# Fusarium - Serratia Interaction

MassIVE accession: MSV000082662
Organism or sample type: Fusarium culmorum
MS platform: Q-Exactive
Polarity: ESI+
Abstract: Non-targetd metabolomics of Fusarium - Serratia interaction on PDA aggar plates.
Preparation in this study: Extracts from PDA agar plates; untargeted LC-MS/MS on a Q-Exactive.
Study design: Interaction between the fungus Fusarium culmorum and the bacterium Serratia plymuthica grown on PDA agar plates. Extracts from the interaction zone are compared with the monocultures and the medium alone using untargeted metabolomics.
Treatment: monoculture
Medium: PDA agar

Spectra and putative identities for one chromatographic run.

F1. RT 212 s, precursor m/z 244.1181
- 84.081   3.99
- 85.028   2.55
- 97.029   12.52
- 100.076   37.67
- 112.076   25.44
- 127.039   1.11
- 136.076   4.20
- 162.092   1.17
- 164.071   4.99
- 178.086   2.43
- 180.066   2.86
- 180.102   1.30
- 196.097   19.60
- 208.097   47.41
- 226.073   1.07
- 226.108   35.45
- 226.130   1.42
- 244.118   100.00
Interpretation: The ion is C11H18NO5+.
Peak formulas, by exact mass: 84.081 C5H10N+; 85.028 C4H5O2+; 97.029 C5H5O2+; 100.076 C5H10NO+; 112.076 C6H10NO+; 136.076 C8H10NO+; 164.071 C9H10NO2+ (C2H8O3 lost); 178.086 C10H12NO2+ (CH6O3 lost); 180.066 C9H10NO3+ (C2H8O2 lost); 196.097 C10H14NO3+ (CH4O2 lost); 208.097 C11H14NO3+ (2 H2O lost); 226.108 C11H16NO4+ (H2O lost); 244.118 C11H18NO5+ precursor

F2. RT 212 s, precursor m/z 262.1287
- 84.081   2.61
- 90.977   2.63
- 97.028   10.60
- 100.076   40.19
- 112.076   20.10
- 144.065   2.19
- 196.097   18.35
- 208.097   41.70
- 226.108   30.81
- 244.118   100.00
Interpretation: Ion C11H20NO6+, likely [M+H]+ of C11H19NO6; structure open. Class: Organooxygen compounds.
Peak formulas, by exact mass: 97.028 C5H5O2+; 100.076 C5H10NO+; 112.076 C6H10NO+; 196.097 C10H14NO3+ (CH6O3 lost); 208.097 C11H14NO3+ (3 H2O lost); 226.108 C11H16NO4+ (2 H2O lost); 244.118 C11H18NO5+ (H2O lost)
Structure candidates for C11H19NO6 [M+H]+, most likely first: O=C1CCCCN1CC1(O)OC(CO)C(O)C1O (in silico), p=0.12; CC1CCC(=O)N1CC1(O)OCC(O)C(O)C1O, p=0.07; O=C1CCCCN1CC1(O)OCC(O)C(O)C1O (in silico), p=0.05; O=C1CCCCN1C1OC(CO)C(O)C(O)C1O, p=0.05; not listed, p=0.71

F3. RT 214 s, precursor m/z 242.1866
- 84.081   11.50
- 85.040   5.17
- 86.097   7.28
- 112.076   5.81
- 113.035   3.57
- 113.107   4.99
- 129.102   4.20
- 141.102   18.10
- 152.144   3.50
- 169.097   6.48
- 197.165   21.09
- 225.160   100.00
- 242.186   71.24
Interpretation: Ion C12H24N3O2+, likely [M+H]+ of C12H23N3O2; structure open.
Peak formulas, by exact mass: 84.081 C5H10N+; 85.040 C3H5N2O+; 86.097 C5H12N+; 112.076 C6H10NO+; 113.107 C6H13N2+; 129.102 C6H13N2O+; 141.102 C7H13N2O+; 169.097 C8H13N2O2+ (C4H11N lost); 197.165 C11H21N2O+ (CH3NO lost); 225.160 C12H21N2O2+ (NH3 lost); 242.186 C12H24N3O2+ precursor
Structure candidates for C12H23N3O2 [M+H]+, most likely first: 3-(4-aminobutyl)-6-(2-methylpropyl)piperazine-2,5-dione, CC(C)CC1NC(=O)C(CCCCN)NC1=O, p=0.40; 3-(4-aminobutyl)-6-[(2S)-butan-2-yl]piperazine-2,5-dione, CCC(C)C1NC(=O)C(CCCCN)NC1=O (in silico), p=0.10; not listed, p=0.50

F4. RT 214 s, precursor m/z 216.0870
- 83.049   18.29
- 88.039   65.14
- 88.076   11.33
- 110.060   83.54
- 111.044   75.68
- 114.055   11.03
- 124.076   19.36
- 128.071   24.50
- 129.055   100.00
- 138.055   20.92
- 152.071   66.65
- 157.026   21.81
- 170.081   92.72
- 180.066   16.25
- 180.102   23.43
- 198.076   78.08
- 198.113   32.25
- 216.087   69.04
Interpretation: Ion C9H14NO5+, likely [M+H]+ of C9H13NO5; structure open.
Peak formulas, by exact mass: 83.049 C5H7O+; 88.039 C3H6NO2+; 88.076 C4H10NO+; 110.060 C6H8NO+; 111.044 C6H7O2+; 114.055 C5H8NO2+; 124.076 C7H10NO+ (C2H4O4 lost); 128.071 C6H10NO2+ (C3H4O3 lost); 129.055 C6H9O3+ (C3H5NO2 lost); 138.055 C7H8NO2+ (C2H6O3 lost); 152.071 C8H10NO2+ (CH2O2 + H2O lost); 170.081 C8H12NO3+ (CH2O2 lost); 180.066 C9H10NO3+ (2 H2O lost); 198.076 C9H12NO4+ (H2O lost); 216.087 C9H14NO5+ precursor

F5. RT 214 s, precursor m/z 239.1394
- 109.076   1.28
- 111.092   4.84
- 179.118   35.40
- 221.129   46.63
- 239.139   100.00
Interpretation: The ion is C12H19N2O3+.
Peak formulas, by exact mass: 111.092 C6H11N2+; 179.118 C10H15N2O+ (C2H4O2 lost); 221.129 C12H17N2O2+ (H2O lost); 239.139 C12H19N2O3+ precursor

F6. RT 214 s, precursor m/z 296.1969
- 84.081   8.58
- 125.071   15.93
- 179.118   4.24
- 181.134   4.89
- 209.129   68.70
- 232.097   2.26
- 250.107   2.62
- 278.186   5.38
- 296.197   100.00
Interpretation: Ion C15H26N3O3+, likely [M+H]+ of C15H25N3O3; structure open.
Peak formulas, by exact mass: 84.081 C5H10N+; 125.071 C6H9N2O+; 179.118 C10H15N2O+; 181.134 C10H17N2O+; 209.129 C11H17N2O2+ (C4H9NO lost); 278.186 C15H24N3O2+ (H2O lost); 296.197 C15H26N3O3+ precursor

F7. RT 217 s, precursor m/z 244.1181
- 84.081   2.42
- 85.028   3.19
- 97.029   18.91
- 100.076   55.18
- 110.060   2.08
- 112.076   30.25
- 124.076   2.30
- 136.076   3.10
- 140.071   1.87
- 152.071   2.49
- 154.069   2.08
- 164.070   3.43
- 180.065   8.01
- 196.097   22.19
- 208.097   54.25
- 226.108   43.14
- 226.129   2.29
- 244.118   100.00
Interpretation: The ion is C11H18NO5+. Class: Organooxygen compounds.
Peak formulas, by exact mass: 84.081 C5H10N+; 85.028 C4H5O2+; 97.029 C5H5O2+; 100.076 C5H10NO+; 112.076 C6H10NO+; 124.076 C7H10NO+; 136.076 C8H10NO+; 152.071 C8H10NO2+ (C3H8O3 lost); 164.070 C9H10NO2+ (C2H8O3 lost); 180.065 C9H10NO3+ (C2H8O2 lost); 196.097 C10H14NO3+ (CH4O2 lost); 208.097 C11H14NO3+ (2 H2O lost); 226.108 C11H16NO4+ (H2O lost); 244.118 C11H18NO5+ precursor
Structure candidates for C11H19NO6 [M+H-H2O]+, most likely first: O=C1CCCCN1CC1(O)OC(CO)C(O)C1O (in silico), p=0.09; O=C1CCCCN1CC1(O)OCC(O)C(O)C1O (in silico), p=0.04; not listed, p=0.87

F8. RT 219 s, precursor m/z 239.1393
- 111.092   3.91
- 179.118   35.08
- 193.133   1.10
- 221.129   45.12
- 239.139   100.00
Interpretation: The ion is C12H19N2O3+.
Peak formulas, by exact mass: 111.092 C6H11N2+; 179.118 C10H15N2O+ (C2H4O2 lost); 221.129 C12H17N2O2+ (H2O lost); 239.139 C12H19N2O3+ precursor

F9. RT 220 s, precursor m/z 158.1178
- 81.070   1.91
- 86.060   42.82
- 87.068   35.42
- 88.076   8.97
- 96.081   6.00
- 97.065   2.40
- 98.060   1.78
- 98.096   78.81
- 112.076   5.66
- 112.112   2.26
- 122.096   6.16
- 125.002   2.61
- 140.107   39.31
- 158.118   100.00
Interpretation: Ion C8H16NO2+, likely [M+H]+ of C8H15NO2; structure open.
Peak formulas, by exact mass: 86.060 C4H8NO+ (C4H8O lost); 88.076 C4H10NO+ (C4H6O lost); 96.081 C6H10N+ (C2H6O2 lost); 98.096 C6H12N+ (C2H4O2 lost); 112.076 C6H10NO+ (C2H6O lost); 122.096 C8H12N+ (2 H2O lost); 140.107 C8H14NO+ (H2O lost); 158.118 C8H16NO2+ precursor

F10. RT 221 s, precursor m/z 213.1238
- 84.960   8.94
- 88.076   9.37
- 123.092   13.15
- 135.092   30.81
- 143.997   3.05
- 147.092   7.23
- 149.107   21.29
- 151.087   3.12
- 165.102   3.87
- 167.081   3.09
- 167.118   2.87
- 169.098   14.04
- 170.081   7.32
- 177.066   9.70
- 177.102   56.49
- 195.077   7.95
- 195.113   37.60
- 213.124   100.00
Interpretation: Ion C10H17N2O3+, likely [M+H]+ of C10H16N2O3; structure open. Class: Diazines.
Peak formulas, by exact mass: 88.076 C4H10NO+; 123.092 C7H11N2+ (C3H6O3 lost); 135.092 C8H11N2+ (C2H6O3 lost); 147.092 C9H11N2+ (CH6O3 lost); 149.107 C9H13N2+ (CH2O2 + H2O lost); 151.087 C8H11N2O+ (C2H6O2 lost); 165.102 C9H13N2O+ (CH4O2 lost); 167.081 C8H11N2O2+ (C2H6O lost); 167.118 C9H15N2O+ (CH2O2 lost); 169.098 C8H13N2O2+ (C2H4O lost); 170.081 C8H12NO3+ (C2H5N lost); 177.102 C10H13N2O+ (2 H2O lost); 195.113 C10H15N2O2+ (H2O lost); 213.124 C10H17N2O3+ precursor
Structure candidates for C10H16N2O3 [M+H]+, most likely first: Cc1cnc(C)c(CC(O)C(O)CO)n1 (in silico), p=0.08; 4-(5,6-dimethylpyrazin-2-yl)butane-1,2,3-triol, Cc1ncc(CC(O)C(O)CO)nc1C, p=0.07; Cc1cnc(CC(O)C(O)CO)c(C)n1 (in silico), p=0.04; not listed, p=0.81

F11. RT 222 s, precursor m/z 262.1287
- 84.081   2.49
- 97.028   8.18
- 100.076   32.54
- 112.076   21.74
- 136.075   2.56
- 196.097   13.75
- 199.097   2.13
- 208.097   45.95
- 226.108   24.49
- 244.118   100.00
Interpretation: Ion C11H20NO6+, likely [M+H]+ of C11H19NO6; structure open. Class: Organooxygen compounds.
Peak formulas, by exact mass: 97.028 C5H5O2+; 100.076 C5H10NO+; 112.076 C6H10NO+; 196.097 C10H14NO3+ (CH6O3 lost); 208.097 C11H14NO3+ (3 H2O lost); 226.108 C11H16NO4+ (2 H2O lost); 244.118 C11H18NO5+ (H2O lost)
Structure candidates for C11H19NO6 [M+H]+, most likely first: O=C1CCCCN1CC1(O)OC(CO)C(O)C1O (in silico), p=0.12; CC1CCC(=O)N1CC1(O)OCC(O)C(O)C1O, p=0.07; O=C1CCCCN1CC1(O)OCC(O)C(O)C1O (in silico), p=0.05; O=C1CCCCN1C1OC(CO)C(O)C(O)C1O, p=0.05; not listed, p=0.71

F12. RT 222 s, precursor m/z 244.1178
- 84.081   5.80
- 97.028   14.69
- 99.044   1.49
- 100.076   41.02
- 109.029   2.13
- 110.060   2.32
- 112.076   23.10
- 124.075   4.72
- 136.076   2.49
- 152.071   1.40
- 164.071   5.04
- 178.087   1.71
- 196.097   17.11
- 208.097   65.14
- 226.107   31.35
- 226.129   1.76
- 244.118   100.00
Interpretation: The ion is C11H18NO5+. Class: Organooxygen compounds.
Peak formulas, by exact mass: 84.081 C5H10N+; 97.028 C5H5O2+; 100.076 C5H10NO+; 112.076 C6H10NO+; 124.075 C7H10NO+; 164.071 C9H10NO2+ (C2H8O3 lost); 196.097 C10H14NO3+ (CH4O2 lost); 208.097 C11H14NO3+ (2 H2O lost); 226.107 C11H16NO4+ (H2O lost); 244.118 C11H18NO5+ precursor

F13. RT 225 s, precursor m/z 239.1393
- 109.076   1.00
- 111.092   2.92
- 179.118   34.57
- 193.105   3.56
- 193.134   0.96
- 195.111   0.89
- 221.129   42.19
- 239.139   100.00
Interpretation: The ion is C12H19N2O3+.
Peak formulas, by exact mass: 111.092 C6H11N2+; 179.118 C10H15N2O+ (C2H4O2 lost); 221.129 C12H17N2O2+ (H2O lost); 239.139 C12H19N2O3+ precursor

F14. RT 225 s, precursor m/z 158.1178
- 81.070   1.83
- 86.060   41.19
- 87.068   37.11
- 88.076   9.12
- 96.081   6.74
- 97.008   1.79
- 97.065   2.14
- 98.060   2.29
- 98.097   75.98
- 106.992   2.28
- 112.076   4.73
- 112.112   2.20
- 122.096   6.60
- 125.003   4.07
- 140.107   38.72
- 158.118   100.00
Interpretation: Ion C8H16NO2+, likely [M+H]+ of C8H15NO2; structure open.
Peak formulas, by exact mass: 86.060 C4H8NO+ (C4H8O lost); 88.076 C4H10NO+ (C4H6O lost); 96.081 C6H10N+ (C2H6O2 lost); 98.097 C6H12N+ (C2H4O2 lost); 112.076 C6H10NO+ (C2H6O lost); 122.096 C8H12N+ (2 H2O lost); 140.107 C8H14NO+ (H2O lost); 158.118 C8H16NO2+ precursor

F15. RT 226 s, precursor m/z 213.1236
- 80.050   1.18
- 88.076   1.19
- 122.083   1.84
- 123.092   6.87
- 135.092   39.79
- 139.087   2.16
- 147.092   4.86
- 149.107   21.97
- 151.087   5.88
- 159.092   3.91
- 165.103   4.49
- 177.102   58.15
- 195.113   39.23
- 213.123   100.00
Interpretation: Ion C10H17N2O3+, likely [M+H]+ of C10H16N2O3; structure open. Class: Diazines.
Peak formulas, by exact mass: 123.092 C7H11N2+ (C3H6O3 lost); 135.092 C8H11N2+ (C2H6O3 lost); 147.092 C9H11N2+ (CH6O3 lost); 149.107 C9H13N2+ (CH2O2 + H2O lost); 151.087 C8H11N2O+ (C2H6O2 lost); 159.092 C10H11N2+ (3 H2O lost); 165.103 C9H13N2O+ (CH4O2 lost); 177.102 C10H13N2O+ (2 H2O lost); 195.113 C10H15N2O2+ (H2O lost); 213.123 C10H17N2O3+ precursor
Structure candidates for C10H16N2O3 [M+H]+, most likely first: Cc1cnc(C)c(CC(O)C(O)CO)n1 (in silico), p=0.08; 4-(5,6-dimethylpyrazin-2-yl)butane-1,2,3-triol, Cc1ncc(CC(O)C(O)CO)nc1C, p=0.07; Cc1cnc(CC(O)C(O)CO)c(C)n1 (in silico), p=0.04; not listed, p=0.81

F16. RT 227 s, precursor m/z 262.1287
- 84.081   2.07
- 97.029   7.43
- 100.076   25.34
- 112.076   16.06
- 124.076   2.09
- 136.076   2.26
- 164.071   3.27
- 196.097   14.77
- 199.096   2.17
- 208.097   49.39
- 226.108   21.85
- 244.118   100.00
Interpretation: Ion C11H20NO6+, likely [M+H]+ of C11H19NO6; structure open. Class: Organooxygen compounds.
Peak formulas, by exact mass: 97.029 C5H5O2+; 100.076 C5H10NO+; 112.076 C6H10NO+; 196.097 C10H14NO3+ (CH6O3 lost); 208.097 C11H14NO3+ (3 H2O lost); 226.108 C11H16NO4+ (2 H2O lost); 244.118 C11H18NO5+ (H2O lost)
Structure candidates for C11H19NO6 [M+H]+, most likely first: O=C1CCCCN1CC1(O)OC(CO)C(O)C1O (in silico), p=0.12; CC1CCC(=O)N1CC1(O)OCC(O)C(O)C1O, p=0.07; O=C1CCCCN1CC1(O)OCC(O)C(O)C1O (in silico), p=0.05; O=C1CCCCN1C1OC(CO)C(O)C(O)C1O, p=0.05; not listed, p=0.71

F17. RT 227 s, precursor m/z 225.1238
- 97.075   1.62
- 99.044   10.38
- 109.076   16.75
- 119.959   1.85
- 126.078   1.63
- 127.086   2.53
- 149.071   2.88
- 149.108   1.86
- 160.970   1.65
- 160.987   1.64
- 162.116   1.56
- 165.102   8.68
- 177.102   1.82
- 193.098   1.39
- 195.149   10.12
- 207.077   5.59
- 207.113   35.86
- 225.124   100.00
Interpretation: The ion is C11H17N2O3+.
Peak formulas, by exact mass: 97.075 C5H9N2+; 99.044 C5H7O2+; 109.076 C6H9N2+; 127.086 C6H11N2O+ (C5H6O2 lost); 149.071 C8H9N2O+ (C3H8O2 lost); 149.108 C9H13N2+ (C2H4O3 lost); 165.102 C9H13N2O+ (C2H4O2 lost); 177.102 C10H13N2O+ (CH4O2 lost); 207.113 C11H15N2O2+ (H2O lost); 225.124 C11H17N2O3+ precursor

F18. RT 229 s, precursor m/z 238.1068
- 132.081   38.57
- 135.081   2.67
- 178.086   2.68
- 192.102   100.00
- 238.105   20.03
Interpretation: Ion C12H16NO4+, likely [M+H]+ of C12H15NO4; structure open.
Peak formulas, by exact mass: 132.081 C9H10N+; 192.102 C11H14NO2+ (CH2O2 lost); 238.105 C12H16NO4+ precursor
Structure candidates for C12H15NO4 [M+H]+, most likely first: 2-(2-carboxyethylamino)-3-phenylpropanoic acid, O=C(O)CCNC(Cc1ccccc1)C(=O)O (in silico), p=0.22; not listed, p=0.78

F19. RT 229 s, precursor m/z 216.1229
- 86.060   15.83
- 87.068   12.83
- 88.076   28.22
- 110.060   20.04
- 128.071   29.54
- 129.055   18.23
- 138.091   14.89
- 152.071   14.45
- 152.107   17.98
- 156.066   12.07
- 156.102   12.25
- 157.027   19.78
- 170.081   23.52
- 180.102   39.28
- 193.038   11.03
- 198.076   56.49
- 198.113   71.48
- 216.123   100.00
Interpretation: Ion C10H18NO4+, likely [M+H]+ of C10H17NO4; structure open.
Peak formulas, by exact mass: 86.060 C4H8NO+; 88.076 C4H10NO+; 110.060 C6H8NO+; 128.071 C6H10NO2+ (C4H8O2 lost); 129.055 C6H9O3+ (C4H9NO lost); 138.091 C8H12NO+ (C2H6O3 lost); 152.071 C8H10NO2+ (C2H8O2 lost); 152.107 C9H14NO+ (CH2O2 + H2O lost); 156.066 C7H10NO3+ (C3H8O lost); 156.102 C8H14NO2+ (C2H4O2 lost); 170.081 C8H12NO3+ (C2H6O lost); 180.102 C10H14NO2+ (2 H2O lost); 198.113 C10H16NO3+ (H2O lost); 216.123 C10H18NO4+ precursor

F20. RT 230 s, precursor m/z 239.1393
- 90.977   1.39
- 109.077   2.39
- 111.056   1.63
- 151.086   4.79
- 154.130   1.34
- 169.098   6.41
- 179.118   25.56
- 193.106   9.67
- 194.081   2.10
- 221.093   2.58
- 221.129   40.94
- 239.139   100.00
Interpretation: The ion is C12H19N2O3+.
Peak formulas, by exact mass: 109.077 C6H9N2+; 151.086 C8H11N2O+ (C4H8O2 lost); 169.098 C8H13N2O2+ (C4H6O lost); 179.118 C10H15N2O+ (C2H4O2 lost); 194.081 C10H12NO3+ (C2H7N lost); 221.129 C12H17N2O2+ (H2O lost); 239.139 C12H19N2O3+ precursor
Structure candidates for C12H18N2O3 [M+H]+, most likely first: N-[3-[bis(2-hydroxyethyl)amino]phenyl]acetamide, CC(=O)Nc1cccc(N(CCO)CCO)c1, p=0.16; not listed, p=0.84

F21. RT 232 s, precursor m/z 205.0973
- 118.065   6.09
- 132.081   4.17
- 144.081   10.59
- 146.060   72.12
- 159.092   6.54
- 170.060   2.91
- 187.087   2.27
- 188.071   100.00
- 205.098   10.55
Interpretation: Tryptophan, C11H12N2O2, [M+H]+, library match (level 2). SMILES NC(Cc1c[nH]c2ccccc12)C(=O)O The isomer O=C(O)CNCc1c[nH]c2ccccc12 fits about as well. Class: Organoheterocyclic compounds / Indoles and derivatives.
Peak formulas, by exact mass: 118.065 C8H8N+ (C3H5NO2 lost); 132.081 C9H10N+ (C2H3NO2 lost); 144.081 C10H10N+ (CH3NO2 lost); 146.060 C9H8NO+ (C2H5NO lost); 159.092 C10H11N2+ (CH2O2 lost); 170.060 C11H8NO+ (H2O + NH3 lost); 188.071 C11H10NO2+ (NH3 lost); 205.098 C11H13N2O2+ precursor

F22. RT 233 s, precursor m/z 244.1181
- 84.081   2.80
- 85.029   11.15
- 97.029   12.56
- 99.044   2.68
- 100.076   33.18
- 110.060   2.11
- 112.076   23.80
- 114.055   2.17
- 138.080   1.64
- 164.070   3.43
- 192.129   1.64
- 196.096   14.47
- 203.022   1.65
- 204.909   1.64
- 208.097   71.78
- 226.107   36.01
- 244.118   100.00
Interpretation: The ion is C11H18NO5+. Class: Organooxygen compounds.
Peak formulas, by exact mass: 85.029 C4H5O2+; 97.029 C5H5O2+; 100.076 C5H10NO+; 112.076 C6H10NO+; 164.070 C9H10NO2+ (C2H8O3 lost); 196.096 C10H14NO3+ (CH4O2 lost); 208.097 C11H14NO3+ (2 H2O lost); 226.107 C11H16NO4+ (H2O lost); 244.118 C11H18NO5+ precursor
Structure candidates for C11H19NO6 [M+H-H2O]+, most likely first: O=C1CCCCN1CC1(O)OC(CO)C(O)C1O (in silico), p=0.09; O=C1CCCCN1CC1(O)OCC(O)C(O)C1O (in silico), p=0.04; not listed, p=0.87

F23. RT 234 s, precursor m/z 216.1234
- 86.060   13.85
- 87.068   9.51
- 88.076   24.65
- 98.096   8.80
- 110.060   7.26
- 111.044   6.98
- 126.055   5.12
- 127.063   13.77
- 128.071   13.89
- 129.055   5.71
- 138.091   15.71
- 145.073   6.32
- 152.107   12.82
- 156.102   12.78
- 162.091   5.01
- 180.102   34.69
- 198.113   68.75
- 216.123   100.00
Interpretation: Ion C10H18NO4+, likely [M+H]+ of C10H17NO4; structure open.
Peak formulas, by exact mass: 86.060 C4H8NO+; 88.076 C4H10NO+; 98.096 C6H12N+; 110.060 C6H8NO+; 111.044 C6H7O2+; 126.055 C6H8NO2+ (C4H10O2 lost); 128.071 C6H10NO2+ (C4H8O2 lost); 129.055 C6H9O3+ (C4H9NO lost); 138.091 C8H12NO+ (C2H6O3 lost); 152.107 C9H14NO+ (CH2O2 + H2O lost); 156.102 C8H14NO2+ (C2H4O2 lost); 162.091 C10H12NO+ (3 H2O lost); 180.102 C10H14NO2+ (2 H2O lost); 198.113 C10H16NO3+ (H2O lost); 216.123 C10H18NO4+ precursor

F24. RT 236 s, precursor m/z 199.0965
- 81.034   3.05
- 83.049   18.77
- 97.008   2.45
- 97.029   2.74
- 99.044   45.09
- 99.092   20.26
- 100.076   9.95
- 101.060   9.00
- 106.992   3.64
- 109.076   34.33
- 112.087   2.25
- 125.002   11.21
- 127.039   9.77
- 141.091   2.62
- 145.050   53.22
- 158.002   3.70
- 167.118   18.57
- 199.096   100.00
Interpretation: The ion is C10H15O4+. This ion alone may not settle the call.
Peak formulas, by exact mass: 81.034 C5H5O+; 83.049 C5H7O+; 97.029 C5H5O2+; 99.044 C5H7O2+; 101.060 C5H9O2+ (C5H6O2 lost); 127.039 C6H7O3+ (C4H8O lost); 141.091 C8H13O2+ (C2H2O2 lost); 145.050 C6H9O4+ (C4H6 lost); 199.096 C10H15O4+ precursor

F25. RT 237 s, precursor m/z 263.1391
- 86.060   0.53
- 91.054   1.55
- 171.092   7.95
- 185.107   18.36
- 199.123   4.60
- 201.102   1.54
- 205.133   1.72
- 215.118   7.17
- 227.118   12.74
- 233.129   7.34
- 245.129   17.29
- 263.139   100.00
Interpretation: The ion is C14H19N2O3+.
Peak formulas, by exact mass: 91.054 C7H7+; 171.092 C11H11N2+ (C3H8O3 lost); 185.107 C12H13N2+ (C2H6O3 lost); 199.123 C13H15N2+ (CH2O2 + H2O lost); 201.102 C12H13N2O+ (C2H6O2 lost); 205.133 C12H17N2O+ (C2H2O2 lost); 215.118 C13H15N2O+ (CH4O2 lost); 227.118 C14H15N2O+ (2 H2O lost); 233.129 C13H17N2O2+ (CH2O lost); 245.129 C14H17N2O2+ (H2O lost); 263.139 C14H19N2O3+ precursor

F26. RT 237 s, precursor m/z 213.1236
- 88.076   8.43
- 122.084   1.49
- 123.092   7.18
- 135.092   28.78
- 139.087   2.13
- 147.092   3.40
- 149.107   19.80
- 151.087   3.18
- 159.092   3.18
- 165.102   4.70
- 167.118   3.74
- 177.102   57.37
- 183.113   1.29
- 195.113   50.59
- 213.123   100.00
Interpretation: Ion C10H17N2O3+, likely [M+H]+ of C10H16N2O3; structure open. Class: Diazines.
Peak formulas, by exact mass: 88.076 C4H10NO+; 123.092 C7H11N2+ (C3H6O3 lost); 135.092 C8H11N2+ (C2H6O3 lost); 147.092 C9H11N2+ (CH6O3 lost); 149.107 C9H13N2+ (CH2O2 + H2O lost); 151.087 C8H11N2O+ (C2H6O2 lost); 159.092 C10H11N2+ (3 H2O lost); 165.102 C9H13N2O+ (CH4O2 lost); 167.118 C9H15N2O+ (CH2O2 lost); 177.102 C10H13N2O+ (2 H2O lost); 195.113 C10H15N2O2+ (H2O lost); 213.123 C10H17N2O3+ precursor
Structure candidates for C10H16N2O3 [M+H]+, most likely first: Cc1cnc(C)c(CC(O)C(O)CO)n1 (in silico), p=0.08; 4-(5,6-dimethylpyrazin-2-yl)butane-1,2,3-triol, Cc1ncc(CC(O)C(O)CO)nc1C, p=0.07; Cc1cnc(CC(O)C(O)CO)c(C)n1 (in silico), p=0.04; not listed, p=0.81

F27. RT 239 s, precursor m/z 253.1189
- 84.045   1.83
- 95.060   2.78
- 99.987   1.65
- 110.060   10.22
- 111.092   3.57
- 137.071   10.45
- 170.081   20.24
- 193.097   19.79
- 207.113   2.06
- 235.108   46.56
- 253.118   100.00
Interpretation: The ion is C12H17N2O4+.
Peak formulas, by exact mass: 95.060 C5H7N2+; 110.060 C6H8NO+; 111.092 C6H11N2+; 137.071 C7H9N2O+; 170.081 C8H12NO3+ (C4H5NO lost); 193.097 C10H13N2O2+ (C2H4O2 lost); 207.113 C11H15N2O2+ (CH2O2 lost); 235.108 C12H15N2O3+ (H2O lost); 253.118 C12H17N2O4+ precursor
Structure candidates for C12H16N2O4 [M+H]+, most likely first: 3-ethyl-2,5-pyrazinedipropanoic acid, CCc1nc(CCC(=O)O)cnc1CCC(=O)O, p=0.19; CC(=O)CC(=O)CN=CC=NCC(=O)CC(C)=O, p=0.08; not listed, p=0.73

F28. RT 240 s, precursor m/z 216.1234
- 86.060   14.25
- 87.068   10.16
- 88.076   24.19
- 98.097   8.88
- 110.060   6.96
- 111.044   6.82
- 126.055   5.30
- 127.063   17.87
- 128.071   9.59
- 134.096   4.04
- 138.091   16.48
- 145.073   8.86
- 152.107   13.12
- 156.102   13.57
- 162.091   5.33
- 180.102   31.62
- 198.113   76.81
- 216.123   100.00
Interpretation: Ion C10H18NO4+, likely [M+H]+ of C10H17NO4; structure open.
Peak formulas, by exact mass: 86.060 C4H8NO+; 88.076 C4H10NO+; 98.097 C6H12N+; 110.060 C6H8NO+; 111.044 C6H7O2+; 126.055 C6H8NO2+ (C4H10O2 lost); 128.071 C6H10NO2+ (C4H8O2 lost); 134.096 C9H12N+ (CH6O4 lost); 138.091 C8H12NO+ (C2H6O3 lost); 152.107 C9H14NO+ (CH2O2 + H2O lost); 156.102 C8H14NO2+ (C2H4O2 lost); 162.091 C10H12NO+ (3 H2O lost); 180.102 C10H14NO2+ (2 H2O lost); 198.113 C10H16NO3+ (H2O lost); 216.123 C10H18NO4+ precursor

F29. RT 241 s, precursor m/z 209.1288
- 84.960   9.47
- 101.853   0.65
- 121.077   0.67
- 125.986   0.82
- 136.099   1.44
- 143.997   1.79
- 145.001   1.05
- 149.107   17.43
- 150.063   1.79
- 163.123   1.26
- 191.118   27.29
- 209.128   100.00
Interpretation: The ion is C11H17N2O2+.
Peak formulas, by exact mass: 149.107 C9H13N2+ (C2H4O2 lost); 163.123 C10H15N2+ (CH2O2 lost); 191.118 C11H15N2O+ (H2O lost); 209.128 C11H17N2O2+ precursor
